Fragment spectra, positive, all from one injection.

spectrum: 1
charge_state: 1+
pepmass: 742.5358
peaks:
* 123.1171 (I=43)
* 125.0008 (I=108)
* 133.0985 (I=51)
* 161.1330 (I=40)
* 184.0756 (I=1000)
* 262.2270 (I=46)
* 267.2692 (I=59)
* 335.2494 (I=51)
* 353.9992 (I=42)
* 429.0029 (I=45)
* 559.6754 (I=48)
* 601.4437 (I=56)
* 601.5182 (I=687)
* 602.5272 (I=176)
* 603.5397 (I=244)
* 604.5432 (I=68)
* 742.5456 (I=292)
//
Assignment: Main product ions: 603.5397 C39H71O4+, 602.5272 C35H73NO4P+, 601.5182 C39H69O4+, 184.0756 C12H10NO+. Ion formula C41H77NO8P+; adduct and structure open. Class: Glycerophospholipids. (p = 0.94). RT = 640 s

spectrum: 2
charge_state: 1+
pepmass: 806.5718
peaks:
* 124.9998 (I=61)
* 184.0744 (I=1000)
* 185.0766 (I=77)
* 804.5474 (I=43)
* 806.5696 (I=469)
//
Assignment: Fragments: 184.0744 C5H15NO4P+, 124.9998 C2H6O4P+. Fragments are those of a phosphatidylcholine. Mass fits PC 38:6, C46H80NO8P, as [M+H]+. Only the total of carbons and double bonds is known. RT = 641 s

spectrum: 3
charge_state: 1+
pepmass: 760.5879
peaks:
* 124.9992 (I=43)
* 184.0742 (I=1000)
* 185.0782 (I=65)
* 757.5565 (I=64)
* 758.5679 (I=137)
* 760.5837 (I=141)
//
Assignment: Peaks explained: 184.0742 C5H15NO4P+, 124.9992 C2H6O4P+. phosphatidylcholine; PC 34:1; C42H82NO8P; [M+H]+. RT = 641 s

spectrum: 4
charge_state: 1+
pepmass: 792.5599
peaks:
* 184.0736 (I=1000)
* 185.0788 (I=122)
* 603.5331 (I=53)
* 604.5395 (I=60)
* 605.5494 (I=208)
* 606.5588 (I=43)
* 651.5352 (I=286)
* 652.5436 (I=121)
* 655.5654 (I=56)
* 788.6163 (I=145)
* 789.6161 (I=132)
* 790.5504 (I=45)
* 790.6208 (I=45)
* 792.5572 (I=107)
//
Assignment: Assigned ions: 605.5494 C39H73O4+, 184.0736 C5H15NO4P+. Ion formula C45H79NO8P+; adduct and structure open. Class: Glycerophospholipids. (p = 0.97). RT = 641 s

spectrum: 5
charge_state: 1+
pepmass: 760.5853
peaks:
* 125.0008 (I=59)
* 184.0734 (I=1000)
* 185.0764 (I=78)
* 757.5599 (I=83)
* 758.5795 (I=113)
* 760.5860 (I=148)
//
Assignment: Fragments: 184.0734 C5H15NO4P+, 125.0008 C2H6O4P+. Fragments are those of a phosphatidylcholine. Mass fits PC 34:1, C42H82NO8P, as [M+H]+. RT = 643 s

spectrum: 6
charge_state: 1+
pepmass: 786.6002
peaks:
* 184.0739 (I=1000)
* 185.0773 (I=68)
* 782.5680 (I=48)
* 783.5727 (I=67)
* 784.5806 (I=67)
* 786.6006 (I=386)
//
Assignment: Fragments are those of a phosphatidylcholine. Mass fits PC 36:2, C44H84NO8P, as [M+H]+. Sum composition; the individual chains are not resolved. RT = 644 s

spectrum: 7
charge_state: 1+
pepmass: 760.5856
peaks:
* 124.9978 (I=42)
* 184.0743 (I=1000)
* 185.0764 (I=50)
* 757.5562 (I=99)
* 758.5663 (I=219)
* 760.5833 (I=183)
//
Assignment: Lipid: PC 34:1 (C42H82NO8P, [M+H]+). RT = 644 s

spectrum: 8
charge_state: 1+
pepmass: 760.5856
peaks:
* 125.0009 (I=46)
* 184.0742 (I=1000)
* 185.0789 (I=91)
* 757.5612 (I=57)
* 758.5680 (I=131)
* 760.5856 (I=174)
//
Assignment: Fragments: 184.0742 C5H15NO4P+, 125.0009 C2H6O4P+. Fragments are those of a phosphatidylcholine. Mass fits PC 34:1, C42H82NO8P, as [M+H]+. Only the total of carbons and double bonds is known. RT = 646 s

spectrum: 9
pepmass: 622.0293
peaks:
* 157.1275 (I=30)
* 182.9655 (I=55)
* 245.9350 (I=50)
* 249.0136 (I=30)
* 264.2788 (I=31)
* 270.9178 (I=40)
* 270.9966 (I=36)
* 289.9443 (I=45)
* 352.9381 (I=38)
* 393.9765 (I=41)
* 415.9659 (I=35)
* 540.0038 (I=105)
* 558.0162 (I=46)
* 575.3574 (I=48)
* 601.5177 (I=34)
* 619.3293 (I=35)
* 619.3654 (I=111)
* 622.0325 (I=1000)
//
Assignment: Unknown. RT = 652 s

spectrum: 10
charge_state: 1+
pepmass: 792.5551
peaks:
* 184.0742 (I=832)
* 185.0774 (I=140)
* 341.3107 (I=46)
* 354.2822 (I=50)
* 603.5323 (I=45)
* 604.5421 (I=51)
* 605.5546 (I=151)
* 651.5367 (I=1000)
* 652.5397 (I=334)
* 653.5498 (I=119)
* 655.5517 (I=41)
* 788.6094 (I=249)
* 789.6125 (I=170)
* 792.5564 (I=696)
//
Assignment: Assigned ions: 653.5498 C43H73O4+, 354.2822 C24H36NO+, 184.0742 C5H15NO4P+. Ion formula C45H79NO8P+; adduct and structure open. Class: Glycerophospholipids. (p = 0.97). RT = 653 s

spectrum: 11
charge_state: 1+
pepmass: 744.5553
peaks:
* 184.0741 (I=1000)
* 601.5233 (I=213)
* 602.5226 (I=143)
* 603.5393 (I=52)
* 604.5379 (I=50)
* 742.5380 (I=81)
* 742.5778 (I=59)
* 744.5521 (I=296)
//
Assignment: Main product ions: 601.5233 C39H69O4+, 184.0741 C5H15NO4P+. Ion formula C41H79NO8P+; adduct and structure open. Class: Glycerophospholipids. (p = 0.99). RT = 653 s

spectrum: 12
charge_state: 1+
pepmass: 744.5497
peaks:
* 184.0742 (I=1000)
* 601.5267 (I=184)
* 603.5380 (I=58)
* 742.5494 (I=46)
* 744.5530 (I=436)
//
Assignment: Main product ions: 603.5380 C39H71O4+, 184.0742 C5H15NO4P+. Ion formula C41H79NO8P+; adduct and structure open. Class: Glycerophospholipids. (p = 0.99). RT = 654 s

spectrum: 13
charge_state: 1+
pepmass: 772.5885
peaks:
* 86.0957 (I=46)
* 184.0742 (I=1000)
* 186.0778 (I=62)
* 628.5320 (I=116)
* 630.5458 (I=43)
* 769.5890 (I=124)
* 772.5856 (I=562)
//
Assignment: Main product ions: 628.5320 C40H70NO4+, 184.0742 C5H15NO4P+, 86.0957 C5H12N+. Ion formula C43H83NO8P+; adduct and structure open. (p = 0.97). RT = 655 s

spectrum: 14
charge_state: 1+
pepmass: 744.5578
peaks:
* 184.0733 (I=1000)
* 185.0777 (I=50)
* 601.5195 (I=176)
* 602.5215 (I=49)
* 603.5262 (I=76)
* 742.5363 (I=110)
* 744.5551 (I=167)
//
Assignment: Fragments: 601.5195 C39H69O4+, 184.0733 C5H15NO4P+. Ion formula C41H79NO8P+; adduct and structure open. Class: Glycerophospholipids. (p = 0.99). RT = 655 s

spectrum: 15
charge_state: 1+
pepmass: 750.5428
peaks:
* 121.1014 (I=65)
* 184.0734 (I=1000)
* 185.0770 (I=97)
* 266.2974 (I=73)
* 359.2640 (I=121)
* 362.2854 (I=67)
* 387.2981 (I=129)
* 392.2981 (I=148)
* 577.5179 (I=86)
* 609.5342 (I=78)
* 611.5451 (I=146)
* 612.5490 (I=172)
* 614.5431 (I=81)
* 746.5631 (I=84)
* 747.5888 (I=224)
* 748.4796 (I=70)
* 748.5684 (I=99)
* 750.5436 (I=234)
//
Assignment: Assigned ions: 611.5451 C41H71O3+, 577.5179 C37H69O4+, 392.2981 C27H38NO+, 184.0734 C5H15NO4P+, 121.1014 C9H13+. Tentative composition C43H77NO7P+. (p = 0.74). RT = 655 s

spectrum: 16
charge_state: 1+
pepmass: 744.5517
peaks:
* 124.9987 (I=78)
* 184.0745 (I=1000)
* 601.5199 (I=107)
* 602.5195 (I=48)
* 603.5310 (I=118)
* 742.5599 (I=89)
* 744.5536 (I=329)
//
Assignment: Assigned ions: 601.5199 C39H69O4+, 184.0745 C5H15NO4P+. Ion formula C41H79NO8P+; adduct and structure open. (p = 0.99). RT = 656 s

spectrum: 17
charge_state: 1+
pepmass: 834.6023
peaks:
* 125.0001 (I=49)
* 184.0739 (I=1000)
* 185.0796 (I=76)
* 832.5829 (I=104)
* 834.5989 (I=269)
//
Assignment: Fragments: 184.0739 C5H15NO4P+, 125.0001 C2H6O4P+. phosphatidylcholine; PC 40:6; C48H84NO8P; [M+H]+. RT = 660 s

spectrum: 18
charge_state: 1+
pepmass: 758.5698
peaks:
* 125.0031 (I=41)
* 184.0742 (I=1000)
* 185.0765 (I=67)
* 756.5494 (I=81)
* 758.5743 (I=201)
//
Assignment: Fragments are those of a phosphatidylcholine. Mass fits PC 34:2, C42H80NO8P, as [M+H]+. RT = 661 s

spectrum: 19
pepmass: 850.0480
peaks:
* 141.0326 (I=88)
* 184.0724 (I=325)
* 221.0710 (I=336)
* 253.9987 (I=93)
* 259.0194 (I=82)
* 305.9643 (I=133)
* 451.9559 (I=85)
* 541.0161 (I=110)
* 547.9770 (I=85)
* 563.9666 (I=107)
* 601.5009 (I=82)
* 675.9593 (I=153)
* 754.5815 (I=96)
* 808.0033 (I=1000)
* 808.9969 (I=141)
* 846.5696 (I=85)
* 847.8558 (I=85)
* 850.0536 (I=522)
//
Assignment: Not annotated. RT = 662 s

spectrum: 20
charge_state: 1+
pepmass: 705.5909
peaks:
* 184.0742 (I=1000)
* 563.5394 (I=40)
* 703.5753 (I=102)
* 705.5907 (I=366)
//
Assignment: [M+H]+ of SM 34:0;O2, C39H81N2O6P (rule-based lipid annotation). RT = 664 s

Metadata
Instrument: maXis
Run type: blank
Project: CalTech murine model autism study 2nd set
